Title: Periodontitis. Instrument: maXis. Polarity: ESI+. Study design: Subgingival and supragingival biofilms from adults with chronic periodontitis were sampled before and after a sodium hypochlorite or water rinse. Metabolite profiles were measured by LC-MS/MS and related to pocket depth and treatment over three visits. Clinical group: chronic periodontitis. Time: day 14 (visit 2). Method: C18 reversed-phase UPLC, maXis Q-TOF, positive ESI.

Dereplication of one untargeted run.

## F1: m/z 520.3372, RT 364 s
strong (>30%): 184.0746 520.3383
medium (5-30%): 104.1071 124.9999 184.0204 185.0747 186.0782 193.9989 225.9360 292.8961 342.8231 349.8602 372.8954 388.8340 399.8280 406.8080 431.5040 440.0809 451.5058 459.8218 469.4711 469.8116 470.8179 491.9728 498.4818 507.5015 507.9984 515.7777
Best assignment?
Lipid: LPC 18:2 (C26H50NO7P, [M+H]+).
Peak assignments: m/z 104.1071 C5H14NO+; m/z 124.9999 C2H6O4P+; m/z 193.9989 C8H5NO3P+; m/z 520.3383 C26H51NO7P+ (precursor)

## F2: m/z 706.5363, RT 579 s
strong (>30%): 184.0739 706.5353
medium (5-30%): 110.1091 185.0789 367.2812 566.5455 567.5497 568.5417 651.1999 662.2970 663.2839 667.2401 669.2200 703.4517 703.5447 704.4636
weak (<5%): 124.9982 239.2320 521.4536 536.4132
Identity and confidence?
Fragments are those of a phosphatidylcholine. Mass fits PC 30:0, C38H76NO8P, as [M+H]+. Only the total of carbons and double bonds is known.
Peak assignments: m/z 184.0739 C5H15NO4P+; m/z 367.2812 C22H39O4+; m/z 521.4536 C33H61O4+; m/z 706.5353 C38H77NO8P+ (precursor)

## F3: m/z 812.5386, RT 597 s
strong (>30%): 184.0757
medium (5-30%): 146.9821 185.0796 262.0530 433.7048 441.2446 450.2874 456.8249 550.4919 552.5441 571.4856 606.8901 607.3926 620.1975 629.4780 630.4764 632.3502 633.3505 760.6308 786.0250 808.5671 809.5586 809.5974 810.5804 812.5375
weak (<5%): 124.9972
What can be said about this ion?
Composition C42H80NNaO10P+; not identified further. Another ion of the same compound would help confirm this.
Peak assignments: m/z 146.9821 C2H5NaO4P+; m/z 552.5441 C37H71NNa+; m/z 812.5375 C42H80NNaO10P+ (precursor)

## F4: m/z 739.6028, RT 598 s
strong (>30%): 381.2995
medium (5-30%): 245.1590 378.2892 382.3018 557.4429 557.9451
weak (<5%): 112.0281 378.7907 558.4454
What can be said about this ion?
Composition C42H84NaO8+; not identified further.

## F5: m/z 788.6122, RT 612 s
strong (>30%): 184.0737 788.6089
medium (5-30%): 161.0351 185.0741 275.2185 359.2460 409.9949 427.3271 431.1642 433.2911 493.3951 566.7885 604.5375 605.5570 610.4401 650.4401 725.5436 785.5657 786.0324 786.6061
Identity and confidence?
Lipid: PC 36:1 (C44H86NO8P, [M+H]+). Sum composition; the individual chains are not resolved.
Peak assignments: m/z 161.0351 C6H10O3P+; m/z 184.0737 C5H15NO4P+; m/z 493.3951 C30H53O5+; m/z 605.5570 C39H73O4+; m/z 610.4401 C31H65NO8P+; m/z 725.5436 C42H78O7P+ (loss of C2H9NO); m/z 788.6089 C44H87NO8P+ (precursor)

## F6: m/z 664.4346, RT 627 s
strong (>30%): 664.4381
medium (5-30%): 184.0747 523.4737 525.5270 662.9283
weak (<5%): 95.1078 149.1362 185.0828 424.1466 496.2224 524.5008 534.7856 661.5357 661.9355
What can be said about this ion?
Formula only (level 4): ion C37H63NO7P+; adduct uncertain.
Peak assignments: m/z 185.0828 C9H13O4+; m/z 664.4381 C37H63NO7P+ (precursor)

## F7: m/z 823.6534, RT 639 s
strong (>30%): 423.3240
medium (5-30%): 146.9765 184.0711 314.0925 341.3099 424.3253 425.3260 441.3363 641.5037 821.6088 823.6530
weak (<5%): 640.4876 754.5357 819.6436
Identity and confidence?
Composition C54H88NaO4+; not identified further. Likely class: Steroids and steroid derivatives.

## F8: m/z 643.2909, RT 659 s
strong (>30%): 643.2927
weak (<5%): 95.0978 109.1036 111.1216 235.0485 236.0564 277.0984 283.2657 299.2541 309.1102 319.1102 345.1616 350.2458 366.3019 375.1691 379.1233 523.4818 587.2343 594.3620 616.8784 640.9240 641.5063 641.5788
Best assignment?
Ion C33H50NaO7P2+, likely [M+Na]+ of C33H50O7P2; structure open. Another ion of the same compound would help confirm this.
Peak assignments: m/z 283.2657 C18H35O2+; m/z 587.2343 C29H42NaO7P2+ (loss of C4H8); m/z 643.2927 C33H50NaO7P2+ (precursor)

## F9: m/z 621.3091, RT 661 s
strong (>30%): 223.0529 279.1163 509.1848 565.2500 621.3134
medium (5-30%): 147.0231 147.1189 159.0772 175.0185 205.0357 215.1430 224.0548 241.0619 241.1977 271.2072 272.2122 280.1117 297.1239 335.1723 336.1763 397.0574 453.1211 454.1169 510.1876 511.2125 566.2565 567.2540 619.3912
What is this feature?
Ion C33H51O7P2+, likely [M+H]+ of C33H50O7P2; structure open.
Structure candidates for C33H50O7P2 [M+H]+, most likely first: 45% CC(C)(C)c1ccc(OP2OCC3(CO2)COP(=O)(Oc2ccc(C(C)(C)C)cc2C(C)(C)C)OC3)c(C(C)(C)C)c1; 55% other
Peak assignments: m/z 147.1189 C11H15+; m/z 215.1430 C15H19O+; m/z 241.0619 C11H14O4P+; m/z 241.1977 C18H25+; m/z 271.2072 C19H27O+; m/z 297.1239 C15H22O4P+; m/z 397.0574 C17H19O7P2+; m/z 453.1211 C21H27O7P2+; m/z 509.1848 C25H35O7P2+; m/z 565.2500 C29H43O7P2+ (loss of C4H8); m/z 621.3134 C33H51O7P2+ (precursor)

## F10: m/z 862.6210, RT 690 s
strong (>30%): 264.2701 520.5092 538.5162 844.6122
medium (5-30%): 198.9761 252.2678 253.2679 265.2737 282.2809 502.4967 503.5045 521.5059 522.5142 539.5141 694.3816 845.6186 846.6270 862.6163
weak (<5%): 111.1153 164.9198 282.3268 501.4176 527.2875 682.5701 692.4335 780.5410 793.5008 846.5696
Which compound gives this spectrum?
Tentative: Hex2Cer 18:1;O2/16:0 (C46H87NO13, [M+H]+). Double-bond positions are not determined. (dihexosylceramide).
Peak assignments: m/z 252.2678 C17H34N+; m/z 264.2701 C18H34N+; m/z 282.2809 C18H36NO+; m/z 502.4967 C34H64NO+; m/z 520.5092 C34H66NO2+; m/z 538.5162 C34H68NO3+; m/z 844.6122 C46H86NO12+ (loss of H2O)

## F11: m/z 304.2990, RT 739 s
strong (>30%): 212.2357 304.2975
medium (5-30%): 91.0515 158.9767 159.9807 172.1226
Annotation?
Composition C21H38N+; not identified further. Likely class: Benzene and substituted derivatives.
Peak assignments: m/z 212.2357 C14H30N+ (loss of C7H8); m/z 304.2975 C21H38N+ (precursor)
